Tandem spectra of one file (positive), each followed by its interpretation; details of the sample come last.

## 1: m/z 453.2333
strong (>30%): 453.2317 [precursor] 435.2207 [C19H32N4NaO6+ (loss of H2O)]
medium (5-30%): 451.2177 436.2250 149.0545 [C4H9N2O4+]
weak (<5%): 239.1228 [C8H19N2O6+] 140.0698
Interpretation: Likely formula C19H34N4O7 ([M+Na]+, ion C19H34N4NaO7+). This ion alone may not settle the call. (p = 0.92). Retention time: 173 s.

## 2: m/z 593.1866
strong (>30%): 593.1875 [precursor] 337.1041 [C18H18NaO5+]
medium (5-30%): 281.1339 365.1376 [C20H22NaO5+] 283.1533 251.0905 250.0825 365.0871 279.1229 338.1109
Interpretation: Likely formula C26H34O14 ([M+Na]+, ion C26H34NaO14+). This ion alone may not settle the call. (p = 0.91). Retention time: 184 s.

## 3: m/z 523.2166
strong (>30%): 523.2148 [precursor] 463.1949 [C22H32NaO9+ (loss of C2H4O2)] 403.1740
medium (5-30%): 521.3320 117.0700 [C9H9+] 464.1960 201.1266 343.1528 [C18H24NaO5+] 404.1769 283.1270
Interpretation: Likely formula C24H36O11 ([M+Na]+, ion C24H36NaO11+). (p = 0.91). Retention time: 300 s.

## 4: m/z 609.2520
strong (>30%): 609.2530 [precursor] 549.2306 [C26H38NaO11+ (loss of C2H4O2)]
medium (5-30%): 489.2065 [C24H34NaO9+] 550.2322 227.1411 429.1911 [C22H30NaO7+] 143.0845 369.1642 [C20H26NaO5+] 490.2141 261.1081 [C13H18NaO4+]
Interpretation: Likely formula C28H42O13 ([M+Na]+, ion C28H42NaO13+). (p = 0.97). Retention time: 315 s.

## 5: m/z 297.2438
strong (>30%): 183.1382 [C11H19O2+] 153.1282 [C10H17O+] 135.1171 [C10H15+] 95.0856 [C7H11+] 93.0708 [C7H9+]
medium (5-30%): 107.0863 [C8H11+] 109.1017 [C8H13+] 251.2358 [C17H31O+ (loss of CH2O2)] 169.1576 [C11H21O+] 81.0705 [C6H9+]
Interpretation: Composition C18H33O3+; not identified further. (p = 1.00). Retention time: 425 s.

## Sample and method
Source: Homo sapiens
Instrument: maXis
Preparation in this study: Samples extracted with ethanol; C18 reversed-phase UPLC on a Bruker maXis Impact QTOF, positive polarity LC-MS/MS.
Material: skin swab
Method: C18 RP-UPLC maXis Impact positive mode
Clinical group: healthy late preterm infant
